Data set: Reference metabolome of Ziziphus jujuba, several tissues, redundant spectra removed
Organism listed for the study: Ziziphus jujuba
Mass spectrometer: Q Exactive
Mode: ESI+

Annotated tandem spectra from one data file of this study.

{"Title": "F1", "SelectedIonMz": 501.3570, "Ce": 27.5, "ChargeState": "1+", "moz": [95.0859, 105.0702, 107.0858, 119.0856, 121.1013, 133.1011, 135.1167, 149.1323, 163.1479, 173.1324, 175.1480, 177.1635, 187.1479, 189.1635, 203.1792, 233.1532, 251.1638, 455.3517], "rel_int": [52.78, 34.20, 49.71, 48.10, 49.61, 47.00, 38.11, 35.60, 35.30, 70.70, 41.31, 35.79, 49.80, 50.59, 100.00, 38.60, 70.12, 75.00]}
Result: Likely formula C31H48O5 ([M+H]+, ion C31H49O5+).
Fragment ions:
  95.0859 C7H11+
  105.0702 C8H9+
  107.0858 C8H11+
  119.0856 C9H11+
  121.1013 C9H13+
  133.1011 C10H13+
  135.1167 C10H15+
  149.1323 C11H17+
  163.1479 C12H19+
  173.1324 C13H17+
  175.1480 C13H19+
  177.1635 C13H21+
  187.1479 C14H19+
  189.1635 C14H21+
  203.1792 C15H23+
  233.1532 C15H21O2+
  251.1638 C15H23O3+
  455.3517 C30H47O3+ (loss of CH2O2)

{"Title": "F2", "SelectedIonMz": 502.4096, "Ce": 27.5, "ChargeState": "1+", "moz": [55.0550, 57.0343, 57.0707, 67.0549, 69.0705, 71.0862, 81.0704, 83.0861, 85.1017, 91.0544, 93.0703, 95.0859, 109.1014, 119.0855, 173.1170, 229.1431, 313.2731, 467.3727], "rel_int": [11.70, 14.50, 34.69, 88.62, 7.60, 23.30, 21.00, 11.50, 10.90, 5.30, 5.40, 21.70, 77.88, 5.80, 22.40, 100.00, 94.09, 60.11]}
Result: Ion formula probably C28H56NO6+.
Fragment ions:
  55.0550 C4H7+
  57.0343 C3H5O+
  57.0707 C4H9+
  67.0549 C5H7+
  69.0705 C5H9+
  71.0862 C5H11+
  81.0704 C6H9+
  83.0861 C6H11+
  85.1017 C6H13+
  91.0544 C7H7+
  93.0703 C7H9+
  95.0859 C7H11+
  109.1014 C8H13+
  119.0855 C9H11+
  173.1170 C9H17O3+
  229.1431 C12H21O4+
  313.2731 C19H37O3+
  467.3727 C28H51O5+ (loss of H2O + NH3)

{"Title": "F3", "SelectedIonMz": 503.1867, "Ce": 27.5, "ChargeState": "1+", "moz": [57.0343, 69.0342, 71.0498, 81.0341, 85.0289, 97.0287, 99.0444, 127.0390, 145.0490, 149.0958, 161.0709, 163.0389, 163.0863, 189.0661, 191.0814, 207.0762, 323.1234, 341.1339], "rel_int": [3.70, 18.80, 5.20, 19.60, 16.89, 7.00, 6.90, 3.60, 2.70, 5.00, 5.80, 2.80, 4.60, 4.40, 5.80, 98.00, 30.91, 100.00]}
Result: Likely formula C21H30N2O12 ([M+H]+, ion C21H31N2O12+).
Fragment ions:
  69.0342 C4H5O+
  71.0498 C4H7O+
  81.0341 C5H5O+
  85.0289 C4H5O2+
  97.0287 C5H5O2+
  99.0444 C5H7O2+
  149.0958 C10H13O+
  161.0709 C9H9N2O+
  163.0863 C9H11N2O+
  189.0661 C10H9N2O2+
  191.0814 C10H11N2O2+
  207.0762 C10H11N2O3+
  323.1234 C15H19N2O6+
  341.1339 C15H21N2O7+

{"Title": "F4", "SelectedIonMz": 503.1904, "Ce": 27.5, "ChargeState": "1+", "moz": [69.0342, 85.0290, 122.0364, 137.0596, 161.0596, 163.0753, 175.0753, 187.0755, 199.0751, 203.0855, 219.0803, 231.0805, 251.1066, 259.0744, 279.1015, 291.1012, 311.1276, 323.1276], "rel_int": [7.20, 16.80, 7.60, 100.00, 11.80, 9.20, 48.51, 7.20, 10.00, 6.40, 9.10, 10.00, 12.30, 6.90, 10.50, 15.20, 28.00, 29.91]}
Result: Ion formula C26H31O10+; adduct and structure open. Likely class: 2-arylbenzofuran flavonoids.
Fragment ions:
  69.0342 C4H5O+
  85.0290 C4H5O2+
  137.0596 C8H9O2+
  161.0596 C10H9O2+
  163.0753 C10H11O2+
  175.0753 C11H11O2+
  187.0755 C12H11O2+
  199.0751 C13H11O2+
  203.0855 C16H11+
  219.0803 C16H11O+
  231.0805 C17H11O+
  251.1066 C17H15O2+
  279.1015 C18H15O3+
  291.1012 C19H15O3+
  311.1276 C19H19O4+
  323.1276 C20H19O4+

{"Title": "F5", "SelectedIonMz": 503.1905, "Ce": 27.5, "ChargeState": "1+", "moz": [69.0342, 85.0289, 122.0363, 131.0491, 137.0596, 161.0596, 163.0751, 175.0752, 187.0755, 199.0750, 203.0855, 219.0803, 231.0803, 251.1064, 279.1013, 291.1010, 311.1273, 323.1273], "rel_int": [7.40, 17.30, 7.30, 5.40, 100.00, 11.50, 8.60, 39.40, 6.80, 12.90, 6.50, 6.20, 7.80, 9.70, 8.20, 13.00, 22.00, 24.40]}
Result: Ion formula C26H31O10+; adduct and structure open. Likely class: 2-arylbenzofuran flavonoids.
Fragment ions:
  69.0342 C4H5O+
  85.0289 C4H5O2+
  131.0491 C9H7O+
  137.0596 C8H9O2+
  161.0596 C10H9O2+
  163.0751 C10H11O2+
  175.0752 C11H11O2+
  187.0755 C12H11O2+
  199.0750 C13H11O2+
  203.0855 C16H11+
  219.0803 C16H11O+
  231.0803 C17H11O+
  251.1064 C17H15O2+
  279.1013 C18H15O3+
  291.1010 C19H15O3+
  311.1273 C19H19O4+
  323.1273 C20H19O4+

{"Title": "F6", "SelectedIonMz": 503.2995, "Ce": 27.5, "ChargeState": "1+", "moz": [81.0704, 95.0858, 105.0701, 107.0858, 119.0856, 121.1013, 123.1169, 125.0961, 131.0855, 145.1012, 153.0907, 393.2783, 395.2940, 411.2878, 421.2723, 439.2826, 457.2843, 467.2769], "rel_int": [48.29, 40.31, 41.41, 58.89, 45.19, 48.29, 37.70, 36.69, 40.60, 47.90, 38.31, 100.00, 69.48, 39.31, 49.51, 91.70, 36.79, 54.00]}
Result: Ion formula C29H43O7+; adduct and structure open.
Fragment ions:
  81.0704 C6H9+
  95.0858 C7H11+
  105.0701 C8H9+
  107.0858 C8H11+
  119.0856 C9H11+
  121.1013 C9H13+
  123.1169 C9H15+
  125.0961 C8H13O+
  131.0855 C10H11+
  145.1012 C11H13+
  153.0907 C9H13O2+
  393.2783 C27H37O2+
  395.2940 C27H39O2+

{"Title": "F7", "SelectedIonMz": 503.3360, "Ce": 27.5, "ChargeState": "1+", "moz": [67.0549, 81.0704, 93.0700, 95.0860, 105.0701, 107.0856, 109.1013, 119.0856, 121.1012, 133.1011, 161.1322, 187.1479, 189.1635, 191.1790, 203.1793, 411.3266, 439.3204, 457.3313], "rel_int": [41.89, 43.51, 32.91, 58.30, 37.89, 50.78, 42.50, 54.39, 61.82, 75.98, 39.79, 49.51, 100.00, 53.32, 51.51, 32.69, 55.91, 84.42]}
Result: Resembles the [M+H-H2O]+ spectrum of Asiatic Acid (CC1CCC2(C(=O)O)CCC3(C)C(=CCC4C5(C)CC(O)C(O)C(C)(CO)C5CCC43C)C2C1C, m/z 471.3469); the precursor differs by +O2. That gives C30H47O6+. Reads as two more oxygens. The scaffold is a hypothesis.
Fragment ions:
  67.0549 C5H7+
  81.0704 C6H9+
  93.0700 C7H9+
  95.0860 C7H11+
  105.0701 C8H9+
  107.0856 C8H11+
  109.1013 C8H13+
  119.0856 C9H11+
  121.1012 C9H13+
  133.1011 C10H13+
  161.1322 C12H17+
  187.1479 C14H19+
  189.1635 C14H21+
  191.1790 C14H23+
  203.1793 C15H23+
  439.3204 C29H43O3+ (loss of CH2O2 + H2O)
  457.3313 C29H45O4+ (loss of CH2O2)

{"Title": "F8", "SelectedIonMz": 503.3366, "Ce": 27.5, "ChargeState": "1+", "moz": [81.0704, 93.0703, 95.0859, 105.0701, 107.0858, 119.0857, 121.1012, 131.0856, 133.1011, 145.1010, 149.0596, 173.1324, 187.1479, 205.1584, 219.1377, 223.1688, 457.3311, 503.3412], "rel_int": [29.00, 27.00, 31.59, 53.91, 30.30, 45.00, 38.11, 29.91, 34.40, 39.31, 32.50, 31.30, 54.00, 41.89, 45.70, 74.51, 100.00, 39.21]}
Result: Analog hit: Asiatic Acid | CC1CCC2(C(=O)O)CCC3(C)C(=CCC4C5(C)CC(O)C(O)C(C)(CO)C5CCC43C)C2C1C | [M+H-H2O]+ | delta +31.9898 | +O2. Ion formula C30H47O6+. The formula is firmer than the structure.
Fragment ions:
  81.0704 C6H9+
  93.0703 C7H9+
  95.0859 C7H11+
  105.0701 C8H9+
  107.0858 C8H11+
  119.0857 C9H11+
  121.1012 C9H13+
  131.0856 C10H11+
  133.1011 C10H13+
  145.1010 C11H13+
  149.0596 C9H9O2+
  173.1324 C13H17+
  187.1479 C14H19+
  205.1584 C14H21O+
  219.1377 C14H19O2+
  223.1688 C14H23O2+
  457.3311 C29H45O4+ (loss of CH2O2)
  503.3412 C30H47O6+ (precursor)

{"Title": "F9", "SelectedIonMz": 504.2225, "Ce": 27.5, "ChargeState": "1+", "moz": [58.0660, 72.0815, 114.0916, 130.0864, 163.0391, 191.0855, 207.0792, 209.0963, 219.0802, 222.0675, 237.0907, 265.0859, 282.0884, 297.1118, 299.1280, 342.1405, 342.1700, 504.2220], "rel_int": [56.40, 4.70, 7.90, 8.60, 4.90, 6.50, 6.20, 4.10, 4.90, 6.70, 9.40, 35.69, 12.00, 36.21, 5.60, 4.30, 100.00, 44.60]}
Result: Ion formula C26H34NO9+; adduct and structure open.
Candidates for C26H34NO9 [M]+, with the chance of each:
  COc1ccc2c(c1O)-c1c(OC3OC(CO)C(O)C(O)C3O)c(OC)cc3c1C(C2)[N+](C)(C)CC3 (in silico), p=8%
  COc1cc2c3c(c1O)-c1c(ccc(OC)c1OC1OC(CO)C(O)C(O)C1O)CC3[N+](C)(C)CC2 (in silico), p=3%
  COc1ccc2c(c1O)-c1c(OC)c(OC3OC(CO)C(O)C(O)C3O)cc3c1C(C2)[N+](C)(C)CC3 (in silico), p=3%
  something else, p=86%
Fragment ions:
  58.0660 C3H8N+
  72.0815 C4H10N+
  114.0916 C6H12NO+
  130.0864 C6H12NO2+
  163.0391 C9H7O3+
  191.0855 C15H11+
  209.0963 C15H13O+
  219.0802 C16H11O+
  237.0907 C16H13O2+
  265.0859 C17H13O3+
  282.0884 C17H14O4+•
  297.1118 C18H17O4+
  299.1280 C18H19O4+
  342.1700 C20H24NO4+
  504.2220 C26H34NO9+ (precursor)

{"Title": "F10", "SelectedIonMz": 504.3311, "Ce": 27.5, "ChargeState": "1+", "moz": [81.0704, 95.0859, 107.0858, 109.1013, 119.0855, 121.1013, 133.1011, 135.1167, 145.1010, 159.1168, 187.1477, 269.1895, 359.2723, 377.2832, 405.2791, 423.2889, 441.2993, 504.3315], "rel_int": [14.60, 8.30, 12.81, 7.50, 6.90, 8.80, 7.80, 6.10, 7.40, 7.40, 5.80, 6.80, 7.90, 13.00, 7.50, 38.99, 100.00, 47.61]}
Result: Ion formula C29H46NO6+; adduct and structure open.
Fragment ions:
  81.0704 C6H9+
  95.0859 C7H11+
  107.0858 C8H11+
  109.1013 C8H13+
  119.0855 C9H11+
  121.1013 C9H13+
  133.1011 C10H13+
  135.1167 C10H15+
  145.1010 C11H13+
  159.1168 C12H15+
  187.1477 C14H19+
  269.1895 C19H25O+
  377.2832 C27H37O+
  405.2791 C28H37O2+ (loss of CH9NO4)
  423.2889 C28H39O3+ (loss of CH7NO3)
  441.2993 C28H41O4+ (loss of CH5NO2)
  504.3315 C29H46NO6+ (precursor)

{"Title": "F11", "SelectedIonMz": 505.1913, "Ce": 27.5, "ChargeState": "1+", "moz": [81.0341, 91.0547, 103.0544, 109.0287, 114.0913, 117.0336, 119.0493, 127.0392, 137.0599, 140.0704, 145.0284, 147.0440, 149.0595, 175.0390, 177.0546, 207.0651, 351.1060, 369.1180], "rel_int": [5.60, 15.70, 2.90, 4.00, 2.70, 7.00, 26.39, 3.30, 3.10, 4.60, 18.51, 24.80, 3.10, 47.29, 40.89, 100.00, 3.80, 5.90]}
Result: Likely formula C22H32O13 ([M+H]+, ion C22H33O13+). Likely class: Fatty Acyls.
Candidates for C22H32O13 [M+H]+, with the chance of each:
  COc1cc(C=CC(=O)OCC2OC(OCC(O)C(C)(O)CO)C(O)C(O)C2O)cc(OC)c1O, p=13%
  COc1cc(C=CC(=O)OCC2OC(OCC(C)(O)C(O)CO)C(O)C(O)C2O)cc(OC)c1O, p=5%
  something else, p=82%
Fragment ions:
  81.0341 C5H5O+
  91.0547 C7H7+
  109.0287 C6H5O2+
  117.0336 C8H5O+
  119.0493 C8H7O+
  145.0284 C9H5O2+
  147.0440 C9H7O2+
  175.0390 C10H7O3+
  177.0546 C10H9O3+
  207.0651 C11H11O4+
  369.1180 C17H21O9+

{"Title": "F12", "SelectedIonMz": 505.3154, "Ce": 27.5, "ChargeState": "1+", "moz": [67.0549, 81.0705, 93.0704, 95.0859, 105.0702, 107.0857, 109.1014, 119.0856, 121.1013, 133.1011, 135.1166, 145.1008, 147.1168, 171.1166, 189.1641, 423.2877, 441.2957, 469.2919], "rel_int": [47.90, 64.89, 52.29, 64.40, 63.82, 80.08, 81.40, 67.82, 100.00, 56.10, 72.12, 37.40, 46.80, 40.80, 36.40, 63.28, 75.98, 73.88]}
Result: Ion formula C29H45O7+; adduct and structure open.
Candidates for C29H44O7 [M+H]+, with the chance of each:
  CC(=O)OCC1(C(=O)O)CCC2(C)C(CCC3C4(C)CCC(OC(C)=O)C(C)(C)C4CCC32C)C1=O, p=17%
  something else, p=83%
Fragment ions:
  67.0549 C5H7+
  81.0705 C6H9+
  93.0704 C7H9+
  95.0859 C7H11+
  105.0702 C8H9+
  107.0857 C8H11+
  109.1014 C8H13+
  119.0856 C9H11+
  121.1013 C9H13+
  133.1011 C10H13+
  135.1166 C10H15+
  145.1008 C11H13+
  147.1168 C11H15+
  171.1166 C13H15+
  189.1641 C14H21+

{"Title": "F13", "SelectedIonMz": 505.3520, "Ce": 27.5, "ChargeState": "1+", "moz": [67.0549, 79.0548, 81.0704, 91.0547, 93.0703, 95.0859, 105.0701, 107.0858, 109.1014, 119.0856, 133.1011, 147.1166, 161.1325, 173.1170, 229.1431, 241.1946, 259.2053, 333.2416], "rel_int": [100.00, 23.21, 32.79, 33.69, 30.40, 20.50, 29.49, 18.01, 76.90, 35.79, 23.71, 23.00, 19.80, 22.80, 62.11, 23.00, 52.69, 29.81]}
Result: Ion formula C30H49O6+; adduct and structure open.
Fragment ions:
  67.0549 C5H7+
  79.0548 C6H7+
  81.0704 C6H9+
  91.0547 C7H7+
  93.0703 C7H9+
  95.0859 C7H11+
  105.0701 C8H9+
  107.0858 C8H11+
  109.1014 C8H13+
  119.0856 C9H11+
  133.1011 C10H13+
  147.1166 C11H15+
  161.1325 C12H17+
  173.1170 C9H17O3+
  229.1431 C12H21O4+
  241.1946 C18H25+
  259.2053 C18H27O+

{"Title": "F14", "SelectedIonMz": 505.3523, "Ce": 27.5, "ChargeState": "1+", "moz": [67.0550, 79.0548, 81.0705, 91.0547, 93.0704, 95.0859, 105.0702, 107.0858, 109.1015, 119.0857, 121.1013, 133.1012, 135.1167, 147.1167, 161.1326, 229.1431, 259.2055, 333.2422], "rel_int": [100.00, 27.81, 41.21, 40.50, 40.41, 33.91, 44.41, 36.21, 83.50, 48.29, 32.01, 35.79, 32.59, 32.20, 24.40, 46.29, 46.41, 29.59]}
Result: Ion formula C30H49O6+; adduct and structure open.
Fragment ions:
  67.0550 C5H7+
  79.0548 C6H7+
  81.0705 C6H9+
  91.0547 C7H7+
  93.0704 C7H9+
  95.0859 C7H11+
  105.0702 C8H9+
  107.0858 C8H11+
  109.1015 C8H13+
  119.0857 C9H11+
  121.1013 C9H13+
  133.1012 C10H13+
  135.1167 C10H15+
  147.1167 C11H15+
  161.1326 C12H17+
  229.1431 C12H21O4+
  259.2055 C18H27O+
  333.2422 C21H33O3+

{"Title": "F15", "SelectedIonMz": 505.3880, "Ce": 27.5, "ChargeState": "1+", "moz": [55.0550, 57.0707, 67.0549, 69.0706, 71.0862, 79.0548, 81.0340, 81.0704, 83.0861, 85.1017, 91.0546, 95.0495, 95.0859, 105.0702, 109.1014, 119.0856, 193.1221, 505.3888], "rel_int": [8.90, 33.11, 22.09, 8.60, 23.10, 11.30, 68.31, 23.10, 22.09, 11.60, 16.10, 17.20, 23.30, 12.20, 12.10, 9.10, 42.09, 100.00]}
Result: Ion formula C31H53O5+; adduct and structure open.
Fragment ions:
  55.0550 C4H7+
  57.0707 C4H9+
  67.0549 C5H7+
  69.0706 C5H9+
  71.0862 C5H11+
  79.0548 C6H7+
  81.0340 C5H5O+
  81.0704 C6H9+
  83.0861 C6H11+
  85.1017 C6H13+
  91.0546 C7H7+
  95.0495 C6H7O+
  95.0859 C7H11+
  105.0702 C8H9+
  109.1014 C8H13+
  119.0856 C9H11+
  193.1221 C12H17O2+
  505.3888 C31H53O5+ (precursor)

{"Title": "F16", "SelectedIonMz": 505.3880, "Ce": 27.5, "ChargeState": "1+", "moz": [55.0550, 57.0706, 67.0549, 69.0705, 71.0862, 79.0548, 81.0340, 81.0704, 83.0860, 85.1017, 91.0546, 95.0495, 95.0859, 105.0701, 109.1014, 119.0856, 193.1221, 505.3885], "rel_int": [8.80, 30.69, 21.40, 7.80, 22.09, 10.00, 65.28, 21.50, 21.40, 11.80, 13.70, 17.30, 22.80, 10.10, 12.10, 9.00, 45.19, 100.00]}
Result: Ion formula C31H53O5+; adduct and structure open.
Fragment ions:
  55.0550 C4H7+
  57.0706 C4H9+
  67.0549 C5H7+
  69.0705 C5H9+
  71.0862 C5H11+
  79.0548 C6H7+
  81.0340 C5H5O+
  81.0704 C6H9+
  83.0860 C6H11+
  85.1017 C6H13+
  91.0546 C7H7+
  95.0495 C6H7O+
  95.0859 C7H11+
  105.0701 C8H9+
  109.1014 C8H13+
  119.0856 C9H11+
  193.1221 C12H17O2+
  505.3885 C31H53O5+ (precursor)

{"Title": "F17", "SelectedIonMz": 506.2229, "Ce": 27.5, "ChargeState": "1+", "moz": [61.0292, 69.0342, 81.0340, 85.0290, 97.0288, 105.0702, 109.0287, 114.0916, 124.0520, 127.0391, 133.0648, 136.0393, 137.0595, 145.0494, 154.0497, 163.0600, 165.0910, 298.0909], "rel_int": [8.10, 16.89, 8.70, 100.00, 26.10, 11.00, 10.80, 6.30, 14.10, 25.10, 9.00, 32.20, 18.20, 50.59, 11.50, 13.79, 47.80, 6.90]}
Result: Ion formula C22H36NO12+; adduct and structure open.
Fragment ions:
  61.0292 C2H5O2+
  69.0342 C4H5O+
  81.0340 C5H5O+
  85.0290 C4H5O2+
  97.0288 C5H5O2+
  105.0702 C8H9+
  109.0287 C6H5O2+
  124.0520 C7H8O2+•
  127.0391 C6H7O3+
  133.0648 C9H9O+
  137.0595 C8H9O2+
  145.0494 C6H9O4+
  154.0497 C7H8NO3+
  163.0600 C6H11O5+
  165.0910 C10H13O2+

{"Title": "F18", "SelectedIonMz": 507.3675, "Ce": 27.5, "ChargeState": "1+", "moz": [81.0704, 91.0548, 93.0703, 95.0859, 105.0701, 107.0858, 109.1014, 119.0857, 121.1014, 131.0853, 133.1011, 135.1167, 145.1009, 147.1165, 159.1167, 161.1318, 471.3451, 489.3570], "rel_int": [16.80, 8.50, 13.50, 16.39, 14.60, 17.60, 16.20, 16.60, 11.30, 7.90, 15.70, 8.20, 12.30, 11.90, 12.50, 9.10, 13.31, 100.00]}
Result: Ion formula C30H51O6+; adduct and structure open.
Fragment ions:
  81.0704 C6H9+
  91.0548 C7H7+
  93.0703 C7H9+
  95.0859 C7H11+
  105.0701 C8H9+
  107.0858 C8H11+
  109.1014 C8H13+
  119.0857 C9H11+
  121.1014 C9H13+
  131.0853 C10H11+
  133.1011 C10H13+
  135.1167 C10H15+
  145.1009 C11H13+
  147.1165 C11H15+
  159.1167 C12H15+
  161.1318 C12H17+
  489.3570 C30H49O5+ (loss of H2O)

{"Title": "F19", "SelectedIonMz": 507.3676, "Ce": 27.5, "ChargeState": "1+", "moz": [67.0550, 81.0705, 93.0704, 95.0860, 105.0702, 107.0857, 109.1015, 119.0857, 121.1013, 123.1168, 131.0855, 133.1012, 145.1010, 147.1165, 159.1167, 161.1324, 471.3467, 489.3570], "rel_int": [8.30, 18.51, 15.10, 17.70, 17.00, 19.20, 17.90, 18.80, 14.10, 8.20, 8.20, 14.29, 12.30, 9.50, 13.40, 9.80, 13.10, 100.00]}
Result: Ion formula C30H51O6+; adduct and structure open.
Fragment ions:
  67.0550 C5H7+
  81.0705 C6H9+
  93.0704 C7H9+
  95.0860 C7H11+
  105.0702 C8H9+
  107.0857 C8H11+
  109.1015 C8H13+
  119.0857 C9H11+
  121.1013 C9H13+
  123.1168 C9H15+
  131.0855 C10H11+
  133.1012 C10H13+
  145.1010 C11H13+
  147.1165 C11H15+
  159.1167 C12H15+
  161.1324 C12H17+
  471.3467 C30H47O4+ (loss of 2 H2O)
  489.3570 C30H49O5+ (loss of H2O)

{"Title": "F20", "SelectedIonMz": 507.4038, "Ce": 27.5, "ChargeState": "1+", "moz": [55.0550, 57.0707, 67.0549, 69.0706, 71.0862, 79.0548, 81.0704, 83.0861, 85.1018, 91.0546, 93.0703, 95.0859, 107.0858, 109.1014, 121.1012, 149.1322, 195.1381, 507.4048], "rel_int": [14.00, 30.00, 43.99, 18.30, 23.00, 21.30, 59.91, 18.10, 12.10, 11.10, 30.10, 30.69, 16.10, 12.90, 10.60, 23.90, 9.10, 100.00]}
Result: Ion formula probably C31H55O5+.
Fragment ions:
  55.0550 C4H7+
  57.0707 C4H9+
  67.0549 C5H7+
  69.0706 C5H9+
  71.0862 C5H11+
  79.0548 C6H7+
  81.0704 C6H9+
  83.0861 C6H11+
  85.1018 C6H13+
  91.0546 C7H7+
  93.0703 C7H9+
  95.0859 C7H11+
  107.0858 C8H11+
  109.1014 C8H13+
  121.1012 C9H13+
  149.1322 C11H17+
  195.1381 C12H19O2+
  507.4048 C31H55O5+ (precursor)

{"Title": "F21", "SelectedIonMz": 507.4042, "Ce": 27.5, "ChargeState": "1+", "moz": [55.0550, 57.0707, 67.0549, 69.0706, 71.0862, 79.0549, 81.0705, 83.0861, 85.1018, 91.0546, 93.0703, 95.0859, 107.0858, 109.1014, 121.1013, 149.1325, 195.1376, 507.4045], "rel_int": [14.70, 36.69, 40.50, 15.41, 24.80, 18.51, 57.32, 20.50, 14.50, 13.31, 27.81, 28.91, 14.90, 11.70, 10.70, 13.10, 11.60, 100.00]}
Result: Ion formula probably C31H55O5+.
Fragment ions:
  55.0550 C4H7+
  57.0707 C4H9+
  67.0549 C5H7+
  69.0706 C5H9+
  71.0862 C5H11+
  79.0549 C6H7+
  81.0705 C6H9+
  83.0861 C6H11+
  85.1018 C6H13+
  91.0546 C7H7+
  93.0703 C7H9+
  95.0859 C7H11+
  107.0858 C8H11+
  109.1014 C8H13+
  121.1013 C9H13+
  149.1325 C11H17+
  195.1376 C12H19O2+
  507.4045 C31H55O5+ (precursor)

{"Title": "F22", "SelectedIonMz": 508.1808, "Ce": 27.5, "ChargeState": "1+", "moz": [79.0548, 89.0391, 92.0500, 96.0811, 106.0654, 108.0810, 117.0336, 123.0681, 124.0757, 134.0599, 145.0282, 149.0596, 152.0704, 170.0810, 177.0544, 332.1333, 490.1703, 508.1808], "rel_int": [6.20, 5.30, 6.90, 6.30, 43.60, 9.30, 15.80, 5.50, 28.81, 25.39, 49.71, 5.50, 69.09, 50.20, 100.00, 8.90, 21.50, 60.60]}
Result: Ion formula C24H30NO11+; adduct and structure open.
Fragment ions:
  79.0548 C6H7+
  89.0391 C7H5+
  92.0500 C6H6N+
  96.0811 C6H10N+
  106.0654 C7H8N+
  108.0810 C7H10N+
  117.0336 C8H5O+
  124.0757 C7H10NO+
  134.0599 C8H8NO+
  145.0282 C9H5O2+
  149.0596 C9H9O2+
  152.0704 C8H10NO2+
  170.0810 C8H12NO3+
  177.0544 C10H9O3+
  490.1703 C24H28NO10+ (loss of H2O)
  508.1808 C24H30NO11+ (precursor)

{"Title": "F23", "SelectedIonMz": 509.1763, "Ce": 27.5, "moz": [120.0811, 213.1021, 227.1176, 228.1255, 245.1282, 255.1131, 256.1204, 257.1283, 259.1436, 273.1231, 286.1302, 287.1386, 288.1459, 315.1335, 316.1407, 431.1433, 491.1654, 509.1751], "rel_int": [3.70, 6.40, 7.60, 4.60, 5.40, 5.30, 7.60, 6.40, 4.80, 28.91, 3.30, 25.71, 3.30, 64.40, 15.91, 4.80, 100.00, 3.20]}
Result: Not annotated.

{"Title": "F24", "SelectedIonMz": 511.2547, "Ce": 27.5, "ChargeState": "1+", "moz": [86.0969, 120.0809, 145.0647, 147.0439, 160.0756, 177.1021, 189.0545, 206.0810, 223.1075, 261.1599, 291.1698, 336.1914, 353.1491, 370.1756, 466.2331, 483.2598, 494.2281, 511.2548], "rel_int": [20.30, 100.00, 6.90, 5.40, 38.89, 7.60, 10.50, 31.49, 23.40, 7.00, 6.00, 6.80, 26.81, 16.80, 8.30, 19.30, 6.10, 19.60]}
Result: Likely formula C27H34N4O6 ([M+H]+, ion C27H35N4O6+).
Fragment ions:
  86.0969 C5H12N+
  120.0809 C8H10N+
  145.0647 C10H9O+
  147.0439 C9H7O2+
  160.0756 C10H10NO+
  177.1021 C10H13N2O+
  189.0545 C11H9O3+
  206.0810 C11H12NO3+
  223.1075 C11H15N2O3+
  261.1599 C15H21N2O2+
  291.1698 C16H23N2O3+
  336.1914 C17H26N3O4+
  353.1491 C20H21N2O4+
  370.1756 C20H24N3O4+
  466.2331 C26H32N3O5+ (loss of CH3NO)
  483.2598 C26H35N4O5+ (loss of CO)
  494.2281 C27H32N3O6+ (loss of NH3)
  511.2548 C27H35N4O6+ (precursor)

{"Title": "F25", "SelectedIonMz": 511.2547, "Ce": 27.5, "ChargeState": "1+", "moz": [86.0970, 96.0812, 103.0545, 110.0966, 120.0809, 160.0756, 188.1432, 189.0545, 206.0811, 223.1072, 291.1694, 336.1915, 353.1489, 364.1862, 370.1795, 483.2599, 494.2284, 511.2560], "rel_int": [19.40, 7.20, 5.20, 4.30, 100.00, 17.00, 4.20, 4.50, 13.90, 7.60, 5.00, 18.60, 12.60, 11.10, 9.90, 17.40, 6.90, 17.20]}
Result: Likely formula C27H34N4O6 ([M+H]+, ion C27H35N4O6+). Likely class: Carboxylic acids and derivatives.
Fragment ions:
  86.0970 C5H12N+
  96.0812 C6H10N+
  103.0545 C8H7+
  110.0966 C7H12N+
  120.0809 C8H10N+
  160.0756 C10H10NO+
  188.1432 C13H18N+
  189.0545 C11H9O3+
  206.0811 C11H12NO3+
  223.1072 C11H15N2O3+
  336.1915 C17H26N3O4+
  364.1862 C18H26N3O5+
  370.1795 C25H24NO2+
  483.2599 C26H35N4O5+ (loss of CO)
  494.2284 C27H32N3O6+ (loss of NH3)
  511.2560 C27H35N4O6+ (precursor)

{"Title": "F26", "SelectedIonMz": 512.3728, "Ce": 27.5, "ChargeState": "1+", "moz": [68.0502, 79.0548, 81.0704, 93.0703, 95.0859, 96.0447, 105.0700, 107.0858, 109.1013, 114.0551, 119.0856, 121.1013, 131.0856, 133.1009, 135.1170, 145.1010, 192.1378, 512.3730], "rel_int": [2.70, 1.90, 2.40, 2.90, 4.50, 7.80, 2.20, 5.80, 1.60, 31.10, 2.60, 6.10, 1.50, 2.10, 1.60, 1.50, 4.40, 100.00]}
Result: Ion formula probably C32H50NO4+.
Fragment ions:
  68.0502 C4H6N+
  79.0548 C6H7+
  81.0704 C6H9+
  93.0703 C7H9+
  95.0859 C7H11+
  96.0447 C5H6NO+
  105.0700 C8H9+
  107.0858 C8H11+
  109.1013 C8H13+
  114.0551 C5H8NO2+
  119.0856 C9H11+
  121.1013 C9H13+
  131.0856 C10H11+
  133.1009 C10H13+
  135.1170 C10H15+
  145.1010 C11H13+
  192.1378 C12H18NO+
  512.3730 C32H50NO4+ (precursor)

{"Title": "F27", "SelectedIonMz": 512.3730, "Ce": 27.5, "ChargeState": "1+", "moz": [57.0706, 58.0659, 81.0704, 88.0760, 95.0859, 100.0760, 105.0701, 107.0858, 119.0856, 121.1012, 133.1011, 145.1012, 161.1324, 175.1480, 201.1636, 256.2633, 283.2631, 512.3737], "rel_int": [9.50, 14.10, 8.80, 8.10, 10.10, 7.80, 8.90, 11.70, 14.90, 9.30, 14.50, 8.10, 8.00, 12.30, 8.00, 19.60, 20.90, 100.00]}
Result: Ion formula C32H50NO4+; adduct and structure open.
Fragment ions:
  57.0706 C4H9+
  81.0704 C6H9+
  95.0859 C7H11+
  105.0701 C8H9+
  107.0858 C8H11+
  119.0856 C9H11+
  121.1012 C9H13+
  133.1011 C10H13+
  145.1012 C11H13+
  161.1324 C12H17+
  175.1480 C13H19+
  201.1636 C15H21+
  256.2633 C16H34NO+
  283.2631 C18H35O2+
  512.3737 C32H50NO4+ (precursor)

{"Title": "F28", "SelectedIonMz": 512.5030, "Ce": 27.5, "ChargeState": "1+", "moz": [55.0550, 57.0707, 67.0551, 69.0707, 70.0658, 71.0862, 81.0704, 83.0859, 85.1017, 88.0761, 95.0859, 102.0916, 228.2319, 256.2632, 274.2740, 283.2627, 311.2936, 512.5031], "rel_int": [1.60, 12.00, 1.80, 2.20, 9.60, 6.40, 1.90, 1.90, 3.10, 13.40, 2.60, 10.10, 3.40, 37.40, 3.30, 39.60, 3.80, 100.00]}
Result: Ion formula C32H66NO3+; adduct and structure open.
Fragment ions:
  55.0550 C4H7+
  57.0707 C4H9+
  67.0551 C5H7+
  69.0707 C5H9+
  70.0658 C4H8N+
  71.0862 C5H11+
  81.0704 C6H9+
  83.0859 C6H11+
  85.1017 C6H13+
  88.0761 C4H10NO+
  95.0859 C7H11+
  102.0916 C5H12NO+
  228.2319 C14H30NO+
  256.2632 C16H34NO+
  274.2740 C16H36NO2+
  283.2627 C18H35O2+
  512.5031 C32H66NO3+ (precursor)

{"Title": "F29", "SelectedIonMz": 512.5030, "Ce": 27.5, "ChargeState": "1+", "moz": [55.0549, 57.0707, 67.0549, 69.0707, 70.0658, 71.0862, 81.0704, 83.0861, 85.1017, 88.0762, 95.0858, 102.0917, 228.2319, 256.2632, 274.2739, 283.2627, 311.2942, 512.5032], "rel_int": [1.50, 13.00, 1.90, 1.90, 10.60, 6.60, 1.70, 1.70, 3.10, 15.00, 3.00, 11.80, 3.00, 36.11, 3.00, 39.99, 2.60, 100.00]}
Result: Ion formula C32H66NO3+; adduct and structure open.
Fragment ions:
  57.0707 C4H9+
  67.0549 C5H7+
  69.0707 C5H9+
  70.0658 C4H8N+
  71.0862 C5H11+
  81.0704 C6H9+
  83.0861 C6H11+
  85.1017 C6H13+
  88.0762 C4H10NO+
  95.0858 C7H11+
  102.0917 C5H12NO+
  228.2319 C14H30NO+
  256.2632 C16H34NO+
  274.2739 C16H36NO2+
  283.2627 C18H35O2+
  311.2942 C20H39O2+
  512.5032 C32H66NO3+ (precursor)
